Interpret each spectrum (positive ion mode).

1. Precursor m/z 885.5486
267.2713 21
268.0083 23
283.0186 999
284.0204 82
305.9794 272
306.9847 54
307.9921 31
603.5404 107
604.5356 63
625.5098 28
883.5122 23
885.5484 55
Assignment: Ion C45H83NaO13P+, likely [M+Na]+ of C45H83O13P; structure open. Class: Glycerophospholipids. (p = 0.95). Observed at 538 s.

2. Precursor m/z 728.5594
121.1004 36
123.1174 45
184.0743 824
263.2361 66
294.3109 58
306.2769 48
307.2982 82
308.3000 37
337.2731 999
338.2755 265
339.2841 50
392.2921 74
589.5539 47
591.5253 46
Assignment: The ion is C41H79NO7P+. Class: Glycerophospholipids. (p = 1.00). Observed at 555 s.

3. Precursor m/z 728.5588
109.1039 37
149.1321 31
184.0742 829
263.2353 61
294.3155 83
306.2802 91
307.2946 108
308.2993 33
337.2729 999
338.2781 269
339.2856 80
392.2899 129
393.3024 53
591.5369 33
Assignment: The ion is C41H79NO7P+. Class: Glycerophospholipids. (p = 1.00). Observed at 556 s.

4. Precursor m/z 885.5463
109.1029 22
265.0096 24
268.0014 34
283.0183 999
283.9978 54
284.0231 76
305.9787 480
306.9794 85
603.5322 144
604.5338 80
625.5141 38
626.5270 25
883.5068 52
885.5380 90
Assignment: Ion C45H83NaO13P+, likely [M+Na]+ of C45H83O13P; structure open. Class: Glycerophospholipids. (p = 0.93). Observed at 559 s.

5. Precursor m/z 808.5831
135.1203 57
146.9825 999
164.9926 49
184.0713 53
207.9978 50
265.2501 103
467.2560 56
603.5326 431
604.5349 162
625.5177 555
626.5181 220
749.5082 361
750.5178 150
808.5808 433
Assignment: The ion is C44H84NNaO8P+. (p = 0.95). Observed at 579 s.

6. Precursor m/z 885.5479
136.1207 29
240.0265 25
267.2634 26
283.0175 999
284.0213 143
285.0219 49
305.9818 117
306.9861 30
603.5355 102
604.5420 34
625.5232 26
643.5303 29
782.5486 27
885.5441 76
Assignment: Ion C45H83NaO13P+, likely [M+Na]+ of C45H83O13P; structure open. Class: Glycerophospholipids. (p = 0.93). Observed at 602 s.

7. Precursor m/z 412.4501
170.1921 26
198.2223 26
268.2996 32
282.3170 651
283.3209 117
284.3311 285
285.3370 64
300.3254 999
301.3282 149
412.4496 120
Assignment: Fragment formulas: 300.3254 C19H42NO+, 284.3311 C19H42N+, 282.3170 C19H40N+. Ion C27H58NO+, likely [M]+ of C27H58NO; structure open. Class: Organonitrogen compounds. (p = 0.91). Observed at 612 s.

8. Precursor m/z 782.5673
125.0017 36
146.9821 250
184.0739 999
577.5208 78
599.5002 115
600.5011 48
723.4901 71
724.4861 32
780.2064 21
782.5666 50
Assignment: Main product ions: 599.5002 C37H68NaO4+, 146.9821 C2H5NaO4P+. The ion is C42H82NNaO8P+. Class: Glycerophospholipids. (p = 0.97). Observed at 616 s.

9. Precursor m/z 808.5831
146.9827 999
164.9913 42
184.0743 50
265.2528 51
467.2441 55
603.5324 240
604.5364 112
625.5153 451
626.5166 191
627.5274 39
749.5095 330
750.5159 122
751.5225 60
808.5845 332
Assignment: The ion is C44H84NNaO8P+. Class: Glycerophospholipids. (p = 0.95). Observed at 646 s.

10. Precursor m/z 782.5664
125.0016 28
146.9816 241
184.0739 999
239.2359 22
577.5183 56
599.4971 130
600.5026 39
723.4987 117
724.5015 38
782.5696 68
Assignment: The ion is C42H82NNaO8P+. Class: Glycerophospholipids. (p = 0.97). Observed at 648 s.

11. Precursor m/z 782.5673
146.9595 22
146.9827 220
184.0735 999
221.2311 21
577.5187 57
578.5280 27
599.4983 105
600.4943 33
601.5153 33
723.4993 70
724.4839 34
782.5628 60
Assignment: The ion is C42H82NNaO8P+. Class: Glycerophospholipids. (p = 0.97). Observed at 649 s.

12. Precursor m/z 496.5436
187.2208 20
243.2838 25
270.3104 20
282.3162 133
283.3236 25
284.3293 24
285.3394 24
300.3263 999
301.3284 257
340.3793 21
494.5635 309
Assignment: Assigned ions: 300.3263 C19H42NO+, 282.3162 C19H40N+. The ion is C33H70NO+. (p = 1.00). Observed at 657 s.

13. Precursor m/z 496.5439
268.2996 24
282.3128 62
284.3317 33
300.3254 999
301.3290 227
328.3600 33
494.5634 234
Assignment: The ion is C33H70NO+. (p = 1.00). Observed at 662 s.

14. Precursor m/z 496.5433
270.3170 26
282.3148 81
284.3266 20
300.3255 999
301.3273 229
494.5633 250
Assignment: Main product ions: 300.3255 C19H42NO+, 282.3148 C19H40N+. The ion is C33H70NO+. (p = 1.00). Observed at 663 s.

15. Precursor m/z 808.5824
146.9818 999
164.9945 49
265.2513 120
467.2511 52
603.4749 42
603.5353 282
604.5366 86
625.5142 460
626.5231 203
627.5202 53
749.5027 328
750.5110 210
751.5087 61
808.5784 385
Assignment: The ion is C44H84NNaO8P+. (p = 0.95). Observed at 678 s.

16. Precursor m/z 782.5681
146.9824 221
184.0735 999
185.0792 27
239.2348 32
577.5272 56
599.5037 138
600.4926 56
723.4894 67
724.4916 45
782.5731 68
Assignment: The ion is C42H82NNaO8P+. Class: Glycerophospholipids. (p = 0.97). Observed at 680 s.

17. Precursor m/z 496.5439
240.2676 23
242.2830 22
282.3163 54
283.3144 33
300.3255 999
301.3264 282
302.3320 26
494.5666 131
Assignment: The ion is C33H70NO+. (p = 1.00). Observed at 695 s.

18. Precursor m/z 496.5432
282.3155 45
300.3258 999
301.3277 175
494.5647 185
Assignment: Main product ions: 300.3258 C19H42NO+, 282.3155 C19H40N+. The ion is C33H70NO+. (p = 1.00). Observed at 696 s.

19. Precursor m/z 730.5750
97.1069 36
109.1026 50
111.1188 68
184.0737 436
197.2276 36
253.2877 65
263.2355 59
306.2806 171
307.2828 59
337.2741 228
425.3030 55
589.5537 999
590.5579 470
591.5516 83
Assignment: Peaks explained: 589.5537 C39H73O3+, 337.2741 C21H37O3+, 184.0737 C5H15NO4P+. The ion is C41H81NO7P+. Class: Glycerophospholipids. (p = 1.00). Observed at 727 s.

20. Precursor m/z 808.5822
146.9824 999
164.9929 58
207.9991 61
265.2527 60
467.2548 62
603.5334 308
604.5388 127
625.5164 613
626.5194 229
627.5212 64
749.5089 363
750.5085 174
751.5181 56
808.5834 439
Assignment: The ion is C44H84NNaO8P+. Class: Glycerophospholipids. (p = 0.95). Observed at 733 s.

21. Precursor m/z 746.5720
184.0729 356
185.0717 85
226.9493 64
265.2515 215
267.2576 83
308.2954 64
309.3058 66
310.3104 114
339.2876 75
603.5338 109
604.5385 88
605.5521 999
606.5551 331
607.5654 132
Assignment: The ion is C41H81NO8P+. Class: Glycerophospholipids. (p = 0.92). Observed at 741 s.

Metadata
Instrument: maXis
Study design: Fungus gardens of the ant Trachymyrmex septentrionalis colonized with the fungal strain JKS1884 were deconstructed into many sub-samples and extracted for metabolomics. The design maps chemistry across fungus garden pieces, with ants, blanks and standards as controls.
Sample metadata: run type: blank; method: C18 reverse phase, ESI positive, maXis Q-TOF
Project: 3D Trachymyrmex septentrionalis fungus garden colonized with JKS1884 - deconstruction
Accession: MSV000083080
